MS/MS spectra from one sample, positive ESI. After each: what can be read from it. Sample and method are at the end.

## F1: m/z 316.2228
Masse 67.0548, Int. 1; Masse 69.0706, Int. 8 <C5H9+>; Masse 70.0658, Int. 2; Masse 72.0814, Int. 2; Masse 81.0704, Int. 1; Masse 86.0969, Int. 100 <C5H12N+>; Masse 87.1003, Int. 2; Masse 93.0701, Int. 1; Masse 95.0857, Int. 1; Masse 97.0652, Int. 1; Masse 98.9758, Int. 1; Masse 99.0809, Int. 1; Masse 130.0862, Int. 1; Masse 132.1018, Int. 6 <C6H14NO2+ (C9H16N2O2 lost)>; Masse 137.0601, Int. 2; Masse 156.1384, Int. 5 <C9H18NO+ (C6H12N2O3 lost)>; Masse 157.1334, Int. 38 <C8H17N2O+ (C7H13NO3 lost)>; Masse 185.1283, Int. 19 <C9H17N2O2+ (C6H13NO2 lost)>; Masse 203.1389, Int. 7 <C9H19N2O3+ (C6H11NO lost)>; Masse 272.2338, Int. 2; Masse 287.1020, Int. 1; Masse 299.1038, Int. 1
Ion C15H30N3O4+, likely [M+H]+ of C15H29N3O4; structure open. (p = 0.98). Collision energy 27.5.
Ranked candidates for C15H29N3O4 [M+H]+: Leu-Ala-Leu, CC(C)CC(N)C(=O)NC(C)C(=O)NC(CC(C)C)C(=O)O, p=0.13 | none of these, p=0.87

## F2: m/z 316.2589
Masse 58.0659, Int. 3; Masse 70.0658, Int. 2; Masse 71.0862, Int. 13 <C5H11+>; Masse 72.0814, Int. 3; Masse 84.0448, Int. 2; Masse 84.0812, Int. 3; Masse 86.0969, Int. 21 <C5H12N+>; Masse 98.9759, Int. 1; Masse 99.0808, Int. 19 <C6H11O+>; Masse 102.0552, Int. 6 <C4H8NO2+>; Masse 128.1069, Int. 2; Masse 130.0862, Int. 10 <C6H12NO2+ (C10H22N2O lost)>; Masse 132.1017, Int. 2; Masse 144.1017, Int. 7 <C7H14NO2+ (C9H20N2O lost)>; Masse 156.1381, Int. 100 <C9H18NO+ (C7H16N2O2 lost)>; Masse 157.1329, Int. 8 <C8H17N2O+ (C8H17NO2 lost)>; Masse 170.1540, Int. 1; Masse 185.1286, Int. 4; Masse 201.1596, Int. 2; Masse 272.2339, Int. 1; Masse 299.2322, Int. 2; Masse 316.2590, Int. 81 <C16H34N3O3+ (precursor)>
Ion C16H34N3O3+, likely [M+H]+ of C16H33N3O3; structure open. (p = 0.82). Collision energy 27.5.

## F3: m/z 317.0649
Masse 200.0465, Int. 2; Masse 217.0494, Int. 2 <C12H9O4+ (C4H4O3 lost)>; Masse 228.0414, Int. 8 <C13H8O4+•>; Masse 229.0492, Int. 1; Masse 231.0284, Int. 2 <C12H7O5+ (C4H6O2 lost)>; Masse 233.0445, Int. 2 <C12H9O5+ (C4H4O2 lost)>; Masse 243.0648, Int. 3 <C14H11O4+ (C2H2O3 lost)>; Masse 245.0440, Int. 8 <C13H9O5+ (C3H4O2 lost)>; Masse 246.0516, Int. 2; Masse 256.0362, Int. 18 <C14H8O5+•>; Masse 257.0427, Int. 1; Masse 259.0233, Int. 3 <C13H7O6+ (C3H6O lost)>; Masse 271.0596, Int. 26 <C15H11O5+ (CH2O2 lost)>; Masse 272.0309, Int. 1; Masse 273.0388, Int. 7 <C14H9O6+ (C2H4O lost)>; Masse 274.0465, Int. 6; Masse 284.0310, Int. 6 <C15H8O6+•>; Masse 287.0544, Int. 6 <C15H11O6+ (CH2O lost)>; Masse 288.0621, Int. 6; Masse 299.0544, Int. 9; Masse 302.0416, Int. 8 <C15H10O7+•>; Masse 317.0649, Int. 100 <C16H13O7+ (precursor)>
Composition C16H13O7+; not identified further. (p = 0.99). Collision energy 27.5.

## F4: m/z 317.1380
Masse 79.0548, Int. 81 <C6H7+>; Masse 81.0341, Int. 59 <C5H5O+>; Masse 91.0546, Int. 45 <C7H7+>; Masse 93.0703, Int. 34 <C7H9+>; Masse 95.0496, Int. 37 <C6H7O+>; Masse 105.0701, Int. 41 <C8H9+>; Masse 107.0858, Int. 53 <C8H11+>; Masse 119.0856, Int. 20 <C9H11+ (C9H10O5 lost)>; Masse 121.0285, Int. 21 <C7H5O2+ (C11H16O3 lost)>; Masse 121.0649, Int. 42 <C8H9O+ (C10H12O4 lost)>; Masse 133.1011, Int. 28 <C10H13+ (C8H8O5 lost)>; Masse 143.0854, Int. 26 <C11H11+ (C7H10O5 lost)>; Masse 159.0801, Int. 21 <C11H11O+ (C7H10O4 lost)>; Masse 161.0596, Int. 81 <C10H9O2+ (C8H12O3 lost)>; Masse 161.0959, Int. 100 <C11H13O+ (C7H8O4 lost)>; Masse 225.1271, Int. 25 <C16H17O+ (C2H4O4 lost)>; Masse 235.1113, Int. 24 <C17H15O+ (CH6O4 lost)>; Masse 253.1221, Int. 27 <C17H17O2+ (CH2O2 + H2O lost)>; Masse 271.1325, Int. 52 <C17H19O3+ (CH2O2 lost)>; Masse 281.1166, Int. 20 <C18H17O3+ (2 H2O lost)>; Masse 299.1273, Int. 51 <C18H19O4+ (H2O lost)>; Masse 317.1378, Int. 49 <C18H21O5+ (precursor)>
Ion C18H21O5+, likely [M+H]+ of C18H20O5; structure open. (p = 0.85). Collision energy 27.5.
Ranked candidates for C18H20O5 [M+H]+: 5beta-Hydroxy-cis-dehydrocrotonin, CC1CCC2(O)C=CC(=O)CC2C12CC(c1ccoc1)OC2=O, p=0.08 | CC12CC(c3ccoc3)OC(=O)C1CCC1C(=O)C=CC(O)C12 (in silico), p=0.04 | none of these, p=0.88

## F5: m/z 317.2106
Masse 67.0549, Int. 3; Masse 79.0548, Int. 9 <C6H7+>; Masse 81.0705, Int. 10 <C6H9+>; Masse 83.0496, Int. 5 <C5H7O+>; Masse 91.0548, Int. 3; Masse 93.0703, Int. 4 <C7H9+>; Masse 95.0858, Int. 4 <C7H11+>; Masse 97.0651, Int. 100 <C6H9O+>; Masse 105.0701, Int. 4; Masse 107.0857, Int. 3; Masse 109.0650, Int. 82 <C7H9O+>; Masse 110.0683, Int. 2; Masse 119.0857, Int. 3; Masse 123.0805, Int. 7 <C8H11O+ (C12H18O2 lost)>; Masse 133.1009, Int. 2; Masse 145.1007, Int. 2; Masse 147.1167, Int. 2; Masse 159.1166, Int. 3; Masse 253.1947, Int. 6 <C19H25+ (CH2O2 + H2O lost)>; Masse 271.2050, Int. 7; Masse 299.2004, Int. 3; Masse 317.2107, Int. 60 <C20H29O3+ (precursor)>
Composition C20H29O3+; not identified further. Likely class: Steroids and steroid derivatives. (p = 0.93). Collision energy 27.5.

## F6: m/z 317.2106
Masse 55.0550, Int. 17 <C4H7+>; Masse 67.0549, Int. 62 <C5H7+>; Masse 81.0704, Int. 34 <C6H9+>; Masse 91.0546, Int. 17 <C7H7+>; Masse 93.0704, Int. 25 <C7H9+>; Masse 95.0496, Int. 35 <C6H7O+>; Masse 95.0861, Int. 25 <C7H11+>; Masse 97.0651, Int. 11 <C6H9O+>; Masse 105.0701, Int. 21 <C8H9+>; Masse 107.0858, Int. 48 <C8H11+>; Masse 109.0651, Int. 23 <C7H9O+>; Masse 109.1015, Int. 100 <C8H13+>; Masse 119.0856, Int. 63 <C9H11+ (C11H18O3 lost)>; Masse 121.1010, Int. 11 <C9H13+ (C11H16O3 lost)>; Masse 123.0805, Int. 32 <C8H11O+ (C12H18O2 lost)>; Masse 137.0960, Int. 78 <C9H13O+ (C11H16O2 lost)>; Masse 151.0752, Int. 77 <C9H11O2+ (C11H18O lost)>; Masse 161.0961, Int. 11 <C11H13O+ (C9H16O2 lost)>; Masse 189.1273, Int. 30 <C13H17O+ (C7H12O2 lost)>; Masse 207.1378, Int. 31 <C13H19O2+ (C7H10O lost)>; Masse 299.2007, Int. 13 <C20H27O2+ (H2O lost)>; Masse 317.2107, Int. 86 <C20H29O3+ (precursor)>
Ion C20H29O3+, likely [M+H]+ of C20H28O3; structure open. (p = 0.78). Collision energy 27.5.
Ranked candidates for C20H28O3 [M+H]+: hydroxyretinoate, CC(C=CC1=C(C)C(O)CCC1(C)C)=CC=CC(C)=CC(=O)O, p=0.18 | CC(C=CC1=C(C)C(=O)C(O)CC1(C)C)=CC=CC(C)=CCO, p=0.07 | CC(C=CC=C(C)C=CC(=O)C1(C)CC(O)CC1(C)C)=CC=O, p=0.05 | CC(C=CC=C(C)C=CC12OC1(C)CC(O)CC2(C)C)=CC=O (in silico), p=0.03 | none of these, p=0.67

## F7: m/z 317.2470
Masse 67.0549, Int. 11 <C5H7+>; Masse 79.0547, Int. 12 <C6H7+>; Masse 81.0703, Int. 13 <C6H9+>; Masse 85.0654, Int. 12 <C5H9O+>; Masse 91.0547, Int. 11 <C7H7+>; Masse 93.0704, Int. 20 <C7H9+>; Masse 95.0859, Int. 16 <C7H11+>; Masse 105.0701, Int. 21 <C8H9+>; Masse 107.0857, Int. 21 <C8H11+>; Masse 109.1015, Int. 11 <C8H13+>; Masse 119.0857, Int. 16 <C9H11+ (C12H22O2 lost)>; Masse 121.1013, Int. 11 <C9H13+ (C12H20O2 lost)>; Masse 133.1011, Int. 15 <C10H13+ (C11H20O2 lost)>; Masse 145.1011, Int. 16 <C11H13+ (C10H20O2 lost)>; Masse 147.1168, Int. 23 <C11H15+ (C10H18O2 lost)>; Masse 159.1168, Int. 15 <C12H15+ (C9H18O2 lost)>; Masse 161.1327, Int. 11 <C12H17+ (C9H16O2 lost)>; Masse 203.1427, Int. 9; Masse 255.2106, Int. 13 <C19H27+ (C2H6O2 lost)>; Masse 281.2260, Int. 34 <C21H29+ (2 H2O lost)>; Masse 299.2365, Int. 100 <C21H31O+ (H2O lost)>; Masse 317.2472, Int. 23 <C21H33O2+ (precursor)>
[M+H]+ of pregnenolone (C21H32O2); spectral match. CC(=O)C1CCC2C3CC=C4CC(O)CCC4(C)C3CCC12C. Class: Steroids and steroid derivatives. Collision energy 27.5.

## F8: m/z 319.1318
Masse 56.0503, Int. 3; Masse 58.9957, Int. 5 <C2H3S+>; Masse 74.0064, Int. 4; Masse 81.0705, Int. 5 <C6H9+>; Masse 85.0110, Int. 4; Masse 86.0064, Int. 27 <C3H4NS+>; Masse 95.0495, Int. 5 <C6H7O+>; Masse 95.0858, Int. 4; Masse 98.0966, Int. 6 <C6H12N+>; Masse 113.0421, Int. 13 <C6H9S+>; Masse 122.0964, Int. 5 <C8H12N+ (C5H11NO5S lost)>; Masse 129.0732, Int. 4; Masse 135.0438, Int. 3; Masse 156.0840, Int. 74 <C8H14NS+ (C5H9NO5 lost)>; Masse 163.0388, Int. 15 <C9H7O3+ (C4H16N2O2S lost)>; Masse 198.0944, Int. 19 <C10H16NOS+ (C3H7NO4 lost)>; Masse 213.1052, Int. 5 <C10H17N2OS+ (C3H6O4 lost)>; Masse 216.1050, Int. 100 <C10H18NO2S+ (C3H5NO3 lost)>; Masse 217.1072, Int. 3; Masse 259.1107, Int. 47 <C11H19N2O3S+ (C2H4O2 lost)>; Masse 301.1210, Int. 5; Masse 319.1314, Int. 34 <C13H23N2O5S+ (precursor)>
Ion C13H23N2O5S+, likely [M+H]+ of C13H22N2O5S; structure open. Likely class: Carboxylic acids and derivatives. (p = 0.95). Collision energy 27.5.

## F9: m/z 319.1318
Masse 56.0503, Int. 7 <C3H6N+>; Masse 58.9957, Int. 13 <C2H3S+>; Masse 69.8789, Int. 7; Masse 76.0221, Int. 6 <C2H6NS+>; Masse 81.0704, Int. 8 <C6H9+>; Masse 85.0111, Int. 9 <C4H5S+>; Masse 85.0291, Int. 9 <C4H5O2+>; Masse 86.0063, Int. 32 <C3H4NS+>; Masse 95.0859, Int. 11 <C7H11+>; Masse 98.0967, Int. 15 <C6H12N+>; Masse 101.0424, Int. 6 <C5H9S+>; Masse 113.0420, Int. 16 <C6H9S+>; Masse 122.0962, Int. 6 <C8H12N+ (C5H11NO5S lost)>; Masse 123.0806, Int. 7 <C8H11O+ (C5H12N2O4S lost)>; Masse 129.0732, Int. 25 <C7H13S+ (C6H10N2O5 lost)>; Masse 156.0840, Int. 91 <C8H14NS+ (C5H9NO5 lost)>; Masse 156.1015, Int. 12 <C8H14NO2+ (C5H9NO3S lost)>; Masse 189.0324, Int. 8 <C6H9N2O3S+ (C7H14O2 lost)>; Masse 198.0946, Int. 21 <C10H16NOS+ (C3H7NO4 lost)>; Masse 216.1049, Int. 100 <C10H18NO2S+ (C3H5NO3 lost)>; Masse 259.1107, Int. 95 <C11H19N2O3S+ (C2H4O2 lost)>; Masse 319.1313, Int. 91 <C13H23N2O5S+ (precursor)>
Ion C13H23N2O5S+, likely [M+H]+ of C13H22N2O5S; structure open. Likely class: Carboxylic acids and derivatives. (p = 0.95). Collision energy 27.5.

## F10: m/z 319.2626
Masse 55.0550, Int. 15 <C4H7+>; Masse 67.0550, Int. 41 <C5H7+>; Masse 69.0706, Int. 18 <C5H9+>; Masse 79.0548, Int. 70 <C6H7+>; Masse 81.0704, Int. 49 <C6H9+>; Masse 83.0861, Int. 8 <C6H11+>; Masse 91.0546, Int. 24 <C7H7+>; Masse 93.0703, Int. 100 <C7H9+>; Masse 95.0496, Int. 7 <C6H7O+>; Masse 95.0859, Int. 37 <C7H11+>; Masse 105.0702, Int. 12 <C8H9+>; Masse 107.0858, Int. 57 <C8H11+>; Masse 109.1014, Int. 16 <C8H13+>; Masse 119.0855, Int. 9 <C9H11+>; Masse 121.1013, Int. 50 <C9H13+ (C12H22O2 lost)>; Masse 133.1012, Int. 9 <C10H13+ (C11H22O2 lost)>; Masse 135.1167, Int. 51 <C10H15+ (C11H20O2 lost)>; Masse 147.1169, Int. 6 <C11H15+ (C10H20O2 lost)>; Masse 149.1323, Int. 32 <C11H17+ (C10H18O2 lost)>; Masse 163.1479, Int. 17 <C12H19+ (C9H16O2 lost)>; Masse 287.2362, Int. 8; Masse 319.2627, Int. 56 <C21H35O2+ (precursor)>
Composition C21H35O2+; not identified further. (p = 1.00). Collision energy 27.5.

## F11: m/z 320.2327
Masse 53.0393, Int. 1; Masse 71.0498, Int. 2; Masse 72.0814, Int. 7 <C4H10N+>; Masse 84.0812, Int. 1; Masse 95.0494, Int. 1; Masse 100.0760, Int. 3; Masse 105.0337, Int. 92 <C7H5O+>; Masse 106.0372, Int. 1; Masse 112.1123, Int. 2; Masse 128.1070, Int. 19 <C7H14NO+ (C11H16N2O lost)>; Masse 134.0598, Int. 6 <C8H8NO+ (C10H22N2O lost)>; Masse 142.1226, Int. 7 <C8H16NO+ (C10H14N2O lost)>; Masse 161.1077, Int. 1; Masse 162.0912, Int. 100 <C10H12NO+ (C8H18N2O lost)>; Masse 163.0946, Int. 1; Masse 176.1065, Int. 1; Masse 233.1646, Int. 1; Masse 303.2058, Int. 1; Masse 320.2327, Int. 78 <C18H30N3O2+ (precursor)>
Ion C18H30N3O2+, likely [M+H]+ of C18H29N3O2; structure open. (p = 0.84). Collision energy 27.5.
Ranked candidates for C18H29N3O2 [M+H]+: CN(CCCN1CCOCC1)CCN(C)C(=O)c1ccccc1, p=0.34 | none of these, p=0.66

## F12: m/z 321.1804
Masse 67.0549, Int. 6 <C5H7+>; Masse 69.0706, Int. 5 <C5H9+>; Masse 79.0549, Int. 5 <C6H7+>; Masse 81.0340, Int. 6 <C5H5O+>; Masse 81.0704, Int. 12 <C6H9+>; Masse 86.0969, Int. 98 <C5H12N+>; Masse 91.0546, Int. 6 <C7H7+>; Masse 93.0703, Int. 8 <C7H9+>; Masse 95.0495, Int. 5 <C6H7O+>; Masse 95.0859, Int. 11 <C7H11+>; Masse 105.0701, Int. 7 <C8H9+>; Masse 107.0858, Int. 8 <C8H11+>; Masse 109.1013, Int. 7 <C8H13+>; Masse 119.0858, Int. 8 <C9H11+>; Masse 120.0809, Int. 100 <C8H10N+>; Masse 121.1011, Int. 7 <C9H13+>; Masse 128.1071, Int. 53 <C7H14NO+ (C10H11NO3 lost)>; Masse 131.0855, Int. 5 <C10H11+ (C7H14N2O4 lost)>; Masse 133.1008, Int. 5 <C10H13+ (C7H12N2O4 lost)>; Masse 135.1169, Int. 4 <C10H15+ (C7H10N2O4 lost)>; Masse 156.1020, Int. 11 <C8H14NO2+ (C9H11NO2 lost)>; Masse 166.0862, Int. 56 <C9H12NO2+ (C8H13NO2 lost)>
Ion C17H25N2O4+, likely [M+H]+ of C17H24N2O4; structure open. (p = 1.00). Collision energy 27.5.
Ranked candidates for C17H24N2O4 [M+H]+: CCC(C)C(NC(C)=O)C(=O)NC(Cc1ccccc1)C(=O)O (in silico), p=0.11 | CC(=O)NC(CC(C)C)C(=O)NC(Cc1ccccc1)C(=O)O, p=0.06 | none of these, p=0.83

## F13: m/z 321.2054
Masse 55.0550, Int. 27 <C4H7+>; Masse 67.0549, Int. 30 <C5H7+>; Masse 79.0548, Int. 27 <C6H7+>; Masse 81.0704, Int. 28 <C6H9+>; Masse 83.0497, Int. 47 <C5H7O+>; Masse 91.0546, Int. 31 <C7H7+>; Masse 93.0703, Int. 32 <C7H9+>; Masse 95.0859, Int. 23 <C7H11+>; Masse 105.0701, Int. 24 <C8H9+>; Masse 107.0858, Int. 17 <C8H11+>; Masse 117.0700, Int. 15 <C9H9+>; Masse 119.0857, Int. 17 <C9H11+>; Masse 131.0854, Int. 19 <C10H11+ (C9H18O4 lost)>; Masse 135.0801, Int. 13 <C9H11O+ (C10H18O3 lost)>; Masse 145.1010, Int. 13 <C11H13+ (C8H16O4 lost)>; Masse 149.0960, Int. 14 <C10H13O+ (C9H16O3 lost)>; Masse 151.0749, Int. 13 <C9H11O2+ (C10H18O2 lost)>; Masse 173.0962, Int. 14 <C12H13O+ (C7H16O3 lost)>; Masse 177.0909, Int. 25 <C11H13O2+ (C8H16O2 lost)>; Masse 271.1687, Int. 17 <C18H23O2+ (CH6O2 lost)>; Masse 289.1794, Int. 100 <C18H25O3+ (CH4O lost)>; Masse 321.2057, Int. 19 <C19H29O4+ (precursor)>
Composition C19H29O4+; not identified further. (p = 1.00). Collision energy 27.5.

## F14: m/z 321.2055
Masse 67.0548, Int. 9 <C5H7+>; Masse 79.0548, Int. 6 <C6H7+>; Masse 81.0704, Int. 13 <C6H9+>; Masse 91.0547, Int. 7 <C7H7+>; Masse 93.0704, Int. 10 <C7H9+>; Masse 95.0859, Int. 20 <C7H11+>; Masse 97.0651, Int. 5 <C6H9O+>; Masse 105.0701, Int. 12 <C8H9+>; Masse 107.0857, Int. 11 <C8H11+>; Masse 109.0649, Int. 6 <C7H9O+>; Masse 109.1014, Int. 6 <C8H13+>; Masse 119.0854, Int. 10 <C9H11+>; Masse 121.1012, Int. 7 <C9H13+>; Masse 123.0804, Int. 44 <C8H11O+ (C11H18O3 lost)>; Masse 133.1011, Int. 6 <C10H13+ (C9H16O4 lost)>; Masse 137.0595, Int. 11 <C8H9O2+ (C11H20O2 lost)>; Masse 145.1008, Int. 6 <C11H13+ (C8H16O4 lost)>; Masse 149.0961, Int. 5 <C10H13O+ (C9H16O3 lost)>; Masse 151.0751, Int. 100 <C9H11O2+ (C10H18O2 lost)>; Masse 189.1270, Int. 27 <C13H17O+ (C6H12O3 lost)>; Masse 207.1377, Int. 70 <C13H19O2+ (C6H10O2 lost)>; Masse 321.2058, Int. 41 <C19H29O4+ (precursor)>
Composition C19H29O4+; not identified further. (p = 1.00). Collision energy 27.5.

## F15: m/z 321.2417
Masse 55.0550, Int. 9 <C4H7+>; Masse 57.0706, Int. 6 <C4H9+>; Masse 67.0550, Int. 10 <C5H7+>; Masse 69.0705, Int. 8 <C5H9+>; Masse 71.0862, Int. 8 <C5H11+>; Masse 79.0548, Int. 8 <C6H7+>; Masse 81.0704, Int. 13 <C6H9+>; Masse 91.0546, Int. 6 <C7H7+>; Masse 93.0703, Int. 12 <C7H9+>; Masse 95.0495, Int. 21 <C6H7O+>; Masse 95.0859, Int. 14 <C7H11+>; Masse 99.0807, Int. 7 <C6H11O+>; Masse 105.0702, Int. 10 <C8H9+>; Masse 107.0857, Int. 8 <C8H11+>; Masse 109.0650, Int. 30 <C7H9O+>; Masse 119.0855, Int. 8 <C9H11+>; Masse 121.0649, Int. 9 <C8H9O+>; Masse 165.1273, Int. 100 <C11H17O+ (C9H16O2 lost)>; Masse 177.1275, Int. 6 <C12H17O+ (C8H16O2 lost)>; Masse 261.2214, Int. 8 <C18H29O+ (C2H4O2 lost)>; Masse 289.2157, Int. 42 <C19H29O2+ (CH4O lost)>; Masse 321.2418, Int. 55 <C20H33O3+ (precursor)>
Composition C20H33O3+; not identified further. (p = 0.92). Collision energy 27.5.
Ranked candidates: methyl (E)-9-(3-methyl-5-pentylfuran-2-yl)non-8-enoate, CCCCCc1cc(C)c(C=CCCCCCCC(=O)OC)o1 as [M+H]+, p=0.27 | methyl 9-hydroxy-9-(3-methyl-5-pentylfuran-2-yl)nonanoate, CCCCCc1cc(C)c(C(O)CCCCCCCC(=O)OC)o1 as [M+H-H2O]+, p=0.06 | none of these, p=0.67

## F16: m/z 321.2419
Masse 55.0550, Int. 9 <C4H7+>; Masse 57.0342, Int. 4; Masse 57.0706, Int. 5 <C4H9+>; Masse 67.0549, Int. 6 <C5H7+>; Masse 69.0705, Int. 5 <C5H9+>; Masse 79.0548, Int. 5 <C6H7+>; Masse 81.0704, Int. 10 <C6H9+>; Masse 83.0496, Int. 4; Masse 91.0547, Int. 4 <C7H7+>; Masse 93.0703, Int. 7 <C7H9+>; Masse 95.0859, Int. 10 <C7H11+>; Masse 105.0701, Int. 4 <C8H9+>; Masse 107.0495, Int. 4 <C7H7O+>; Masse 107.0857, Int. 5 <C8H11+>; Masse 109.0650, Int. 18 <C7H9O+>; Masse 119.0855, Int. 5 <C9H11+>; Masse 123.0805, Int. 57 <C8H11O+ (C12H22O2 lost)>; Masse 135.0802, Int. 8 <C9H11O+ (C11H22O2 lost)>; Masse 179.1428, Int. 56 <C12H19O+ (C8H14O2 lost)>; Masse 265.1796, Int. 14 <C16H25O3+ (C4H8 lost)>; Masse 303.2316, Int. 6 <C20H31O2+ (H2O lost)>; Masse 321.2419, Int. 100 <C20H33O3+ (precursor)>
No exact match. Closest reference: FA 18:3;O ([M+H-H2O]+ 277.2162), shifted by +44.0262 (+C2H4O). Ion formula C20H33O3+. The link is tentative. Collision energy 27.5.

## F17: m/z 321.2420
Masse 55.0550, Int. 9 <C4H7+>; Masse 67.0550, Int. 12 <C5H7+>; Masse 69.0706, Int. 8 <C5H9+>; Masse 79.0548, Int. 14 <C6H7+>; Masse 81.0704, Int. 16 <C6H9+>; Masse 91.0547, Int. 21 <C7H7+>; Masse 93.0703, Int. 15 <C7H9+>; Masse 95.0860, Int. 11 <C7H11+>; Masse 105.0701, Int. 24 <C8H9+>; Masse 107.0858, Int. 9 <C8H11+>; Masse 109.0650, Int. 10 <C7H9O+>; Masse 119.0857, Int. 18 <C9H11+>; Masse 123.0806, Int. 10 <C8H11O+ (C12H22O2 lost)>; Masse 131.0855, Int. 7 <C10H11+ (C10H22O3 lost)>; Masse 133.1011, Int. 12 <C10H13+ (C10H20O3 lost)>; Masse 135.0801, Int. 6 <C9H11O+ (C11H22O2 lost)>; Masse 137.0960, Int. 6 <C9H13O+ (C11H20O2 lost)>; Masse 145.1010, Int. 7 <C11H13+ (C9H20O3 lost)>; Masse 147.1166, Int. 8 <C11H15+ (C9H18O3 lost)>; Masse 151.1116, Int. 15 <C10H15O+ (C10H18O2 lost)>; Masse 289.2152, Int. 13; Masse 321.2419, Int. 100 <C20H33O3+ (precursor)>
Composition C20H33O3+; not identified further. (p = 1.00). Collision energy 27.5.

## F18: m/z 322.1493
Masse 57.0342, Int. 9 <C3H5O+>; Masse 67.0550, Int. 11 <C5H7+>; Masse 69.0341, Int. 9 <C4H5O+>; Masse 79.0548, Int. 30 <C6H7+>; Masse 81.0704, Int. 42 <C6H9+>; Masse 84.0450, Int. 10; Masse 85.0290, Int. 9 <C4H5O2+>; Masse 91.0547, Int. 14 <C7H7+>; Masse 93.0704, Int. 11 <C7H9+>; Masse 95.0132, Int. 10 <C5H3O2+>; Masse 95.0495, Int. 9 <C6H7O+>; Masse 97.0652, Int. 19 <C6H9O+>; Masse 109.0651, Int. 25 <C7H9O+>; Masse 147.0802, Int. 10 <C10H11O+ (C3H13NO7 lost)>; Masse 163.0751, Int. 11 <C10H11O2+ (C3H13NO6 lost)>; Masse 165.0909, Int. 25 <C10H13O2+ (C3H11NO6 lost)>; Masse 193.0859, Int. 28 <C11H13O3+ (C2H11NO5 lost)>; Masse 199.0963, Int. 17 <C10H15O4+ (C3H9NO4 lost)>; Masse 209.0797, Int. 11; Masse 211.0964, Int. 12 <C11H15O4+ (C2H9NO4 lost)>; Masse 227.0914, Int. 13 <C11H15O5+ (C2H9NO3 lost)>; Masse 255.0860, Int. 100 <C12H15O6+ (CH9NO2 lost)>
Ion C13H24NO8+, likely [M+NH4]+ of C13H20O8; structure open. (p = 0.99). Collision energy 27.5.

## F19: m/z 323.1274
Masse 81.0705, Int. 6 <C6H9+>; Masse 105.0702, Int. 11 <C8H9+>; Masse 133.0649, Int. 7 <C9H9O+ (C11H10O3 lost)>; Masse 137.0595, Int. 28 <C8H9O2+ (C12H10O2 lost)>; Masse 161.0596, Int. 69 <C10H9O2+ (C10H10O2 lost)>; Masse 199.0752, Int. 9 <C13H11O2+ (C7H8O2 lost)>; Masse 202.0775, Int. 17 <C16H10+•>; Masse 203.0851, Int. 29 <C16H11+ (C4H8O4 lost)>; Masse 219.0804, Int. 11 <C16H11O+ (C4H8O3 lost)>; Masse 220.0877, Int. 11 <C16H12O+•>; Masse 231.0801, Int. 48 <C17H11O+ (C3H8O3 lost)>; Masse 232.0872, Int. 9; Masse 247.0750, Int. 9 <C17H11O2+ (C3H8O2 lost)>; Masse 248.0828, Int. 27 <C17H12O2+•>; Masse 259.0752, Int. 36 <C18H11O2+ (C2H8O2 lost)>; Masse 260.0829, Int. 26 <C18H12O2+•>; Masse 263.1066, Int. 22 <C18H15O2+ (C2H4O2 lost)>; Masse 276.0776, Int. 19 <C18H12O3+•>; Masse 277.0851, Int. 6; Masse 291.1010, Int. 100 <C19H15O3+ (CH4O lost)>; Masse 292.1064, Int. 6; Masse 323.1271, Int. 63 <C20H19O4+ (precursor)>
Composition C20H19O4+; not identified further. (p = 1.00). Collision energy 27.5.

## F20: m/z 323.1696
Masse 57.0342, Int. 14 <C3H5O+>; Masse 71.0498, Int. 29 <C4H7O+>; Masse 71.0862, Int. 20 <C5H11+>; Masse 75.0447, Int. 5 <C3H7O2+>; Masse 81.0704, Int. 12 <C6H9+>; Masse 83.0496, Int. 6 <C5H7O+>; Masse 85.0290, Int. 48 <C4H5O2+>; Masse 85.0652, Int. 6 <C5H9O+>; Masse 99.0806, Int. 16 <C6H11O+>; Masse 117.0912, Int. 100 <C6H13O2+>; Masse 129.0544, Int. 6 <C6H9O3+ (C8H18O5 lost)>; Masse 137.0596, Int. 7 <C8H9O2+ (C6H18O6 lost)>; Masse 141.0909, Int. 23 <C8H13O2+ (C6H14O6 lost)>; Masse 145.0858, Int. 8 <C7H13O3+ (C7H14O5 lost)>; Masse 159.1012, Int. 6 <C8H15O3+ (C6H12O5 lost)>; Masse 161.0597, Int. 9 <C10H9O2+ (C4H18O6 lost)>; Masse 177.1123, Int. 19 <C8H17O4+ (C6H10O4 lost)>; Masse 203.0854, Int. 5; Masse 231.0806, Int. 8; Masse 248.0831, Int. 7; Masse 276.0766, Int. 5; Masse 291.1024, Int. 15
Ion C14H27O8+, likely [M+H]+ of C14H26O8; structure open. (p = 0.98). Collision energy 27.5.

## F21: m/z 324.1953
Masse 53.0393, Int. 1; Masse 70.8903, Int. 1; Masse 79.0548, Int. 19 <C6H7+>; Masse 81.0701, Int. 1; Masse 91.0547, Int. 1; Masse 93.0703, Int. 1; Masse 95.0495, Int. 1; Masse 103.0545, Int. 37 <C8H7+>; Masse 104.0575, Int. 1; Masse 105.0702, Int. 3 <C8H9+>; Masse 107.0494, Int. 19 <C7H7O+>; Masse 118.0653, Int. 6 <C8H8N+>; Masse 121.0648, Int. 1; Masse 131.0491, Int. 11 <C9H7O+ (C12H19NO lost)>; Masse 132.0807, Int. 2 <C9H10N+ (C12H16O2 lost)>; Masse 133.0883, Int. 1; Masse 146.0962, Int. 2; Masse 149.0594, Int. 1; Masse 160.1124, Int. 1; Masse 176.1432, Int. 46 <C12H18N+ (C9H8O2 lost)>; Masse 177.1464, Int. 1; Masse 324.1953, Int. 100 <C21H26NO2+ (precursor)>
Composition C21H26NO2+; not identified further. (p = 0.99). Collision energy 27.5.

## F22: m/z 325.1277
Masse 81.0341, Int. 15 <C5H5O+>; Masse 81.0703, Int. 16 <C6H9+>; Masse 91.0546, Int. 30 <C7H7+>; Masse 93.0703, Int. 30 <C7H9+>; Masse 105.0701, Int. 24 <C8H9+>; Masse 107.0858, Int. 22 <C8H11+>; Masse 119.0493, Int. 16 <C8H7O+>; Masse 119.0857, Int. 12 <C9H11+>; Masse 121.0647, Int. 13 <C8H9O+>; Masse 123.0804, Int. 15 <C8H11O+>; Masse 133.1011, Int. 49 <C10H13+ (C6H8O7 lost)>; Masse 135.0440, Int. 20 <C8H7O2+ (C8H14O5 lost)>; Masse 147.0439, Int. 29 <C9H7O2+ (C7H14O5 lost)>; Masse 147.1166, Int. 12 <C11H15+ (C5H6O7 lost)>; Masse 157.1012, Int. 19 <C12H13+ (C4H8O7 lost)>; Masse 161.0959, Int. 30 <C11H13O+ (C5H8O6 lost)>; Masse 163.0388, Int. 100 <C9H7O3+ (C7H14O4 lost)>; Masse 165.0547, Int. 18 <C9H9O3+ (C7H12O4 lost)>; Masse 175.1115, Int. 67 <C12H15O+ (C4H6O6 lost)>; Masse 179.1065, Int. 34 <C11H15O2+ (C5H6O5 lost)>; Masse 203.1062, Int. 22 <C13H15O2+ (C3H6O5 lost)>; Masse 221.1171, Int. 25 <C13H17O3+ (C3H4O4 lost)>
Ion C16H21O7+, likely [M+H]+ of C16H20O7; structure open. (p = 0.85). Collision energy 27.5.

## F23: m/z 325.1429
Masse 79.0548, Int. 7 <C6H7+>; Masse 81.0704, Int. 9 <C6H9+>; Masse 91.0546, Int. 12 <C7H7+>; Masse 95.0858, Int. 7 <C7H11+>; Masse 103.0544, Int. 10 <C8H7+>; Masse 115.0544, Int. 9 <C9H7+>; Masse 117.0701, Int. 7 <C9H9+>; Masse 119.0855, Int. 9 <C9H11+>; Masse 122.0366, Int. 6; Masse 129.0699, Int. 9 <C10H9+ (C10H12O4 lost)>; Masse 131.0491, Int. 18 <C9H7O+ (C11H14O3 lost)>; Masse 137.0596, Int. 89 <C8H9O2+ (C12H12O2 lost)>; Masse 141.0697, Int. 14 <C11H9+ (C9H12O4 lost)>; Masse 147.0802, Int. 24 <C10H11O+ (C10H10O3 lost)>; Masse 161.0593, Int. 7 <C10H9O2+ (C10H12O2 lost)>; Masse 163.0388, Int. 15 <C9H7O3+ (C11H14O lost)>; Masse 163.0752, Int. 17 <C10H11O2+ (C10H10O2 lost)>; Masse 169.0647, Int. 25 <C12H9O+ (C8H12O3 lost)>; Masse 175.0753, Int. 100 <C11H11O2+ (C9H10O2 lost)>; Masse 189.0907, Int. 9 <C12H13O2+ (C8H8O2 lost)>; Masse 201.0908, Int. 13 <C13H13O2+ (C7H8O2 lost)>; Masse 325.1422, Int. 59 <C20H21O4+ (precursor)>
Composition C20H21O4+; not identified further. (p = 0.99). Collision energy 27.5.

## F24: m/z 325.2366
Masse 55.0187, Int. 14 <C3H3O+>; Masse 55.0550, Int. 28 <C4H7+>; Masse 67.0549, Int. 67 <C5H7+>; Masse 69.0706, Int. 27 <C5H9+>; Masse 79.0548, Int. 37 <C6H7+>; Masse 81.0704, Int. 61 <C6H9+>; Masse 83.0497, Int. 17 <C5H7O+>; Masse 91.0547, Int. 34 <C7H7+>; Masse 93.0703, Int. 36 <C7H9+>; Masse 95.0496, Int. 16 <C6H7O+>; Masse 95.0859, Int. 34 <C7H11+>; Masse 97.0651, Int. 100 <C6H9O+>; Masse 105.0701, Int. 40 <C8H9+>; Masse 107.0857, Int. 38 <C8H11+>; Masse 109.1013, Int. 44 <C8H13+>; Masse 119.0859, Int. 24 <C9H11+>; Masse 121.1015, Int. 15 <C9H13+>; Masse 133.1011, Int. 38 <C10H13+ (C9H20O4 lost)>; Masse 145.1012, Int. 14 <C11H13+ (C8H20O4 lost)>; Masse 151.1118, Int. 20 <C10H15O+ (C9H18O3 lost)>; Masse 275.2003, Int. 45 <C18H27O2+ (CH6O2 lost)>; Masse 289.1794, Int. 21
Composition C19H33O4+; not identified further. (p = 1.00). Collision energy 27.5.

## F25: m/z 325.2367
Masse 55.0550, Int. 39 <C4H7+>; Masse 67.0549, Int. 63 <C5H7+>; Masse 69.0706, Int. 38 <C5H9+>; Masse 79.0548, Int. 35 <C6H7+>; Masse 81.0704, Int. 68 <C6H9+>; Masse 83.0860, Int. 22 <C6H11+>; Masse 91.0546, Int. 23 <C7H7+>; Masse 93.0703, Int. 43 <C7H9+>; Masse 95.0496, Int. 18 <C6H7O+>; Masse 95.0858, Int. 43 <C7H11+>; Masse 105.0701, Int. 30 <C8H9+>; Masse 107.0858, Int. 37 <C8H11+>; Masse 109.1015, Int. 27 <C8H13+>; Masse 119.0856, Int. 18 <C9H11+>; Masse 121.1012, Int. 18 <C9H13+>; Masse 131.0856, Int. 17 <C10H11+ (C9H22O4 lost)>; Masse 133.1011, Int. 43 <C10H13+ (C9H20O4 lost)>; Masse 151.1116, Int. 32 <C10H15O+ (C9H18O3 lost)>; Masse 163.1117, Int. 18 <C11H15O+ (C8H18O3 lost)>; Masse 275.2004, Int. 63 <C18H27O2+ (CH6O2 lost)>; Masse 293.2106, Int. 100 <C18H29O3+ (CH4O lost)>; Masse 307.2269, Int. 17 <C19H31O3+ (H2O lost)>
Ion C19H33O4+, likely [M+H]+ of C19H32O4; structure open. (p = 0.94). Collision energy 27.5.

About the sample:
Organism listed for the study: Bombax ceiba
Acquired on: Q Exactive
Study: Reference metabolome of Bombax ceiba, several tissues, redundant spectra removed
